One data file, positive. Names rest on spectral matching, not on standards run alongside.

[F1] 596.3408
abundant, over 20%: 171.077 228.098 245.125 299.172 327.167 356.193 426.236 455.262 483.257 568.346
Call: C27H46N7O8+; most likely C27H45N7O8 as [M+H]+. No structure assigned. Class: Carboxylic acids and derivatives. Retention time: 5.3 min.
Peak assignments: 171.077 = C7H11N2O3+; 228.098 = C9H14N3O4+; 245.125 = C9H17N4O4+; 299.172 = C13H23N4O4+; 327.167 = C14H23N4O5+; 356.193 = C15H26N5O5+; 426.236 = C19H32N5O6+ (loss of C8H14N2O2); 455.262 = C20H35N6O6+ (loss of C7H11NO2); 483.257 = C21H35N6O7+ (loss of C6H11NO); 568.346 = C26H46N7O7+ (loss of CO)

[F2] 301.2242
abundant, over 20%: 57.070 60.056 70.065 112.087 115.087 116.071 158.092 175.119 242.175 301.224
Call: Level 2: C14H28N4O3 | [M+H]+ | CCCCCCCC(=O)NC(CCCNC(=N)N)C(=O)O. Retention time: 5.3 min.
Peak assignments: 57.070 = C4H9+ (*CCCC); 70.065 = C4H8N+; 112.087 = C5H10N3+ (loss of C9H19NO3); 115.087 = C5H11N2O+ (loss of C9H18N2O2); 116.071 = C5H10NO2+ (loss of C9H19N3O); 158.092 = C6H12N3O2+ (*C(CCCNC(=N)N)C(=O)O); 175.119 = C6H15N4O2+ (*NC(CCCNC(=N)N)C(=O)O); 242.175 = C13H24NO3+ (*CCCC(NC(=O)CCCCCCC)C(=O)O); 301.224 = C14H29N4O3+ precursor

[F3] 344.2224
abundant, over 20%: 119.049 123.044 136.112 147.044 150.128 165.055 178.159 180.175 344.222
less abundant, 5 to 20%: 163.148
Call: C21H30NO3+; most likely C21H29NO3 as [M+H]+. No structure assigned. Class: Carboxylic acids and derivatives. Retention time: 5.3 min.
Peak assignments: 119.049 = C8H7O+; 123.044 = C7H7O2+; 136.112 = C9H14N+; 147.044 = C9H7O2+ (loss of C12H23NO); 150.128 = C10H16N+ (loss of C11H14O3); 163.148 = C12H19+ (loss of C9H11NO3); 165.055 = C9H9O3+ (loss of C12H21N); 178.159 = C12H20N+ (loss of C9H10O3); 180.175 = C12H22N+ (loss of C9H8O3); 344.222 = C21H30NO3+ precursor

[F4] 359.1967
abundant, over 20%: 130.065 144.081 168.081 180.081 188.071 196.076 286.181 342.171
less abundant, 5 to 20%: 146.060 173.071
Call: Ion formula C20H27N2O4+; adduct and structure open. Retention time: 5.3 min.
Peak assignments: 130.065 = C9H8N+; 144.081 = C10H10N+; 146.060 = C9H8NO+; 168.081 = C12H10N+ (loss of C8H17NO4); 173.071 = C10H9N2O+ (loss of C10H18O3); 180.081 = C13H10N+ (loss of C7H17NO4); 188.071 = C11H10NO2+ (loss of C9H17NO2); 196.076 = C13H10NO+ (loss of C7H17NO3); 286.181 = C18H24NO2+ (loss of C2H3NO2); 342.171 = C20H24NO4+ (loss of NH3)

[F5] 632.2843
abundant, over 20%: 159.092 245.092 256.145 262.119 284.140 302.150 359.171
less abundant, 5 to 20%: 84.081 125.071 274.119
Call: C32H38N7O7+; most likely C32H37N7O7 as [M+H]+. No structure assigned. Class: Polypeptides. Retention time: 5.3 min.
Peak assignments: 84.081 = C5H10N+; 125.071 = C6H9N2O+; 159.092 = C10H11N2+; 245.092 = C13H13N2O3+; 256.145 = C15H18N3O+; 262.119 = C13H16N3O3+; 274.119 = C14H16N3O3+; 284.140 = C16H18N3O2+; 302.150 = C16H20N3O3+; 359.171 = C18H23N4O4+

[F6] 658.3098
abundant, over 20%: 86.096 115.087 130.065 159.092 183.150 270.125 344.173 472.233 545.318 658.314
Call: C33H40N9O6+; most likely C33H39N9O6 as [M+H]+. No structure assigned. Class: Polypeptides. Retention time: 5.4 min.
Peak assignments: 86.096 = C5H12N+; 115.087 = C5H11N2O+; 130.065 = C9H8N+; 159.092 = C10H11N2+; 183.150 = C10H19N2O+; 658.314 = C33H40N9O6+ precursor
Structure candidates for C33H39N9O6 [M+H]+, most likely first: N=C(N)NCCCC(NC(=O)C(Cc1c[nH]c2ccccc12)NC(=O)C1CCC(=O)N1)C(=O)NC(Cc1c[nH]c2ccccc12)C(=O)O (in silico): 0.18; something else: 0.82

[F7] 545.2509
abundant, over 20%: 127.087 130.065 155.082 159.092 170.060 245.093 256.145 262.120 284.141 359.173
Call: C29H33N6O5+; most likely C29H32N6O5 as [M+H]+. No structure assigned. Class: Polypeptides. Retention time: 5.4 min.
Peak assignments: 127.087 = C6H11N2O+; 130.065 = C9H8N+; 155.082 = C7H11N2O2+; 159.092 = C10H11N2+; 170.060 = C11H8NO+; 245.093 = C13H13N2O3+; 256.145 = C15H18N3O+; 262.120 = C13H16N3O3+; 359.173 = C18H23N4O4+ (loss of C11H10N2O)
Structure candidates for C29H32N6O5 [M+H]+, most likely first: NC(Cc1c[nH]c2ccccc12)C(=O)N1CCCC1C(=O)NC(Cc1c[nH]c2ccccc12)C(=O)NCC(=O)O (in silico): 0.18; something else: 0.82

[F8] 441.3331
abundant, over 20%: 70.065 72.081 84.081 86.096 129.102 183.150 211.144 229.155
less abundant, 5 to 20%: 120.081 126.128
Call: Ion formula probably C24H45N2O5+. Retention time: 5.4 min.
Peak assignments: 70.065 = C4H8N+; 72.081 = C4H10N+; 84.081 = C5H10N+; 86.096 = C5H12N+; 120.081 = C8H10N+; 126.128 = C8H16N+; 129.102 = C6H13N2O+; 183.150 = C10H19N2O+; 211.144 = C11H19N2O2+; 229.155 = C11H21N2O3+

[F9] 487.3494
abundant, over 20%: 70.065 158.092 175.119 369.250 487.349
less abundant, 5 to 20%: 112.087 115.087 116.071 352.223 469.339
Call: C24H47N4O6+; most likely C24H46N4O6 as [M+H]+. No structure assigned. Class: Carboxylic acids and derivatives. Retention time: 5.4 min.
Peak assignments: 70.065 = C4H8N+; 112.087 = C5H10N3+; 115.087 = C5H11N2O+; 116.071 = C5H10NO2+; 158.092 = C6H12N3O2+; 175.119 = C6H15N4O2+; 352.223 = C20H32O5+•; 369.250 = C18H33N4O4+ (loss of C6H14O2); 469.339 = C24H45N4O5+ (loss of H2O); 487.349 = C24H47N4O6+ precursor

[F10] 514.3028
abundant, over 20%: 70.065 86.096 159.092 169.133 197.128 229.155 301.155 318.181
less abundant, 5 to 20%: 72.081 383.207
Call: C27H40N5O5+; most likely C27H39N5O5 as [M+H]+. No structure assigned. Class: Polypeptides. Retention time: 5.4 min.
Peak assignments: 70.065 = C4H8N+; 72.081 = C4H10N+; 86.096 = C5H12N+; 159.092 = C10H11N2+; 169.133 = C9H17N2O+; 197.128 = C10H17N2O2+; 229.155 = C11H21N2O3+; 301.155 = C17H21N2O3+; 318.181 = C17H24N3O3+ (loss of C10H16N2O2); 383.207 = C21H27N4O3+ (loss of C6H13NO2)

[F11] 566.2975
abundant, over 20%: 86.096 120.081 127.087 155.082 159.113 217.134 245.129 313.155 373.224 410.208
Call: C30H40N5O6+; most likely C30H39N5O6 as [M+H]+. No structure assigned. Retention time: 5.4 min.
Peak assignments: 86.096 = C5H12N+; 120.081 = C8H10N+; 127.087 = C6H11N2O+; 155.082 = C7H11N2O2+; 159.113 = C7H15N2O2+; 217.134 = C13H17N2O+; 245.129 = C14H17N2O2+; 313.155 = C18H21N2O3+; 373.224 = C20H29N4O3+ (loss of C10H11NO3); 410.208 = C23H28N3O4+ (loss of C7H12N2O2)
Structure candidates for C30H39N5O6 [M+H]+, most likely first: CC(C)C(N)C(=O)NCC(=O)N1CCCC1C(=O)NC(Cc1ccccc1)C(=O)NC(Cc1ccccc1)C(=O)O (in silico): 0.12; something else: 0.88

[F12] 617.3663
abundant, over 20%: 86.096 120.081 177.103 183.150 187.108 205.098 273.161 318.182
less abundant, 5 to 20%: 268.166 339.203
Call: C31H49N6O7+; most likely C31H48N6O7 as [M+H]+. No structure assigned. Class: Polypeptides. Retention time: 5.4 min.
Peak assignments: 86.096 = C5H12N+; 120.081 = C8H10N+; 177.103 = C10H13N2O+; 183.150 = C10H19N2O+; 187.108 = C8H15N2O3+; 205.098 = C11H13N2O2+; 268.166 = C13H22N3O3+; 273.161 = C16H21N2O2+; 318.182 = C17H24N3O3+; 339.203 = C16H27N4O4+

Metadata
Sample origin: Burkholderia
Instrument: Orbitrap ID-X
Medium: 2S4G
Extract: butanol
Method: Orbitrap ID-X LC-MS/MS
Project: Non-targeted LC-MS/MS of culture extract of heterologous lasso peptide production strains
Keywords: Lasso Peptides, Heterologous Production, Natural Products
